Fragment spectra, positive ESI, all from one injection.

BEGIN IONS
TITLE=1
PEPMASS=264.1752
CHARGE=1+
264.176 999 C16H23FNO+ precursor
109.045 642 C7H6F+
140.143 257 C9H18N+
123.026 163 C7H4FO+
193.103 135 C12H14FO+ (C4H9N lost)
70.066 85 C4H8N+
137.040 59
110.049 51
84.082 44 C5H10N+
72.082 35 C4H10N+
123.062 28 C8H8F+
90.978 28
207.107 23
125.041 23
141.148 14
194.108 13
124.029 10
218.986 10
END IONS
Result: Likely formula C16H22FNO ([M+H]+, ion C16H23FNO+). Likely class: Organooxygen compounds. (p = 0.99). Observed at 6.1 min.
Structure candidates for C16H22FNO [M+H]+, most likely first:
1-(4-fluorophenyl)-2-pyrrolidin-1-ylhexan-1-one, CCCCC(C(=O)c1ccc(F)cc1)N1CCCC1 0.45
something else 0.55

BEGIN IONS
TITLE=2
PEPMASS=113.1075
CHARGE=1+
70.066 999 C4H8N+ (C2H5N lost)
71.030 892
96.081 825 C6H10N+ (NH3 lost)
111.092 812
113.108 529 C6H13N2+ precursor
74.097 478 C4H12N+ (C2HN lost)
80.036 357
69.046 309 C3H5N2+ (C3H8 lost)
72.082 269 C4H10N+ (C2H3N lost)
83.087 51
97.085 46
62.025 44
69.071 43 C5H9+ (CH4N2 lost)
94.046 33
56.051 30
79.055 30
111.056 30
98.021 28
END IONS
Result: Likely formula C6H12N2 ([M+H]+, ion C6H13N2+). (p = 0.98). Observed at 11.2 min.

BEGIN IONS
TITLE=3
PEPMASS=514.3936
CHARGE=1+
89.060 999 C4H9O2+
133.086 429 C6H13O3+
71.086 298 C5H11+
85.103 169 C6H13+
177.114 161 C8H17O4+
497.376 160
57.071 148 C4H9+
283.178 116 C12H27O7+
92.116 103
90.064 48
514.400 47 C25H56NO9+ precursor
259.229 45 C15H31O3+
215.203 45 C13H27O2+
106.952 35
371.230 35
87.045 32
481.065 32
73.066 29
END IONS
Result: Likely formula C25H52O9 ([M+NH4]+, ion C25H56NO9+). Likely class: Organooxygen compounds. (p = 0.93). Observed at 11.8 min.
Structure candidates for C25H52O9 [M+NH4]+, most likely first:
CCCCCCCCCOCCOCCOCCOCCOCCOCCOCCOCCO 0.46
CC(C)CCCCCCOCCOCCOCCOCCOCCOCCOCCOCCO (in silico) 0.03
something else 0.51

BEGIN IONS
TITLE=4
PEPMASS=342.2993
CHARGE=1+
296.258 999 C18H34NO2+ (C2H6O lost)
74.097 751 C4H12N+
279.231 680 C18H31O2+ (C2H9NO lost)
297.267 347
69.071 235 C5H9+
153.128 204 C10H17O+
95.087 148 C7H11+
81.071 133 C6H9+
135.118 95 C10H15+
297.236 93
109.102 91 C8H13+
67.055 90 C5H7+
121.103 80 C9H13+
141.128 70 C9H17O+
111.935 70
264.024 70
280.242 66
123.118 63 C9H15+
END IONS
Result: Ion formula C20H40NO3+; adduct and structure open. (p = 0.99). Observed at 11.9 min.

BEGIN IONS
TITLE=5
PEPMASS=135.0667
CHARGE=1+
94.053 999
93.045 928 C5H5N2+ (CH2N2 lost)
95.061 173 C5H7N2+ (CN2 lost)
84.032 93
108.069 41
54.035 40
95.056 39
67.042 34
68.038 31
120.056 27
68.050 25
52.019 25
83.025 21
82.053 20
55.043 20
66.035 20
53.027 18
111.056 11
END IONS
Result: Likely formula C6H6N4 ([M+H]+, ion C6H7N4+). (p = 0.86). Observed at 12.4 min.

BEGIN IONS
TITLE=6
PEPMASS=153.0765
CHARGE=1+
110.072 999 C5H8N3+ (HNCO lost)
82.053 372
111.080 362
60.045 290 C2H6NO+ (C4H3N3 lost)
83.061 227 C4H7N2+ (C2H2N2O lost)
124.087 224
69.993 198
57.058 177
84.069 152
123.079 124
126.079 89
134.071 86
94.053 75
135.079 73
93.045 55 C5H5N2+ (CH4N2O lost)
112.088 45
112.051 43 C4H6N3O+ (C2H3N lost)
71.061 34
END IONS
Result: Ion formula C6H9N4O+; adduct and structure open. Another ion of the same compound would help confirm this. (p = 0.91). Observed at 12.4 min.

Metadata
Organism listed for the study: Law enforcement seizures, Powder
Study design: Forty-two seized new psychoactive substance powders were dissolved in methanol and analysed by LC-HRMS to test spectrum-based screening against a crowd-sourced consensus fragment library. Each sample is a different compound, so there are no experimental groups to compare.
Extract: methanol
Material: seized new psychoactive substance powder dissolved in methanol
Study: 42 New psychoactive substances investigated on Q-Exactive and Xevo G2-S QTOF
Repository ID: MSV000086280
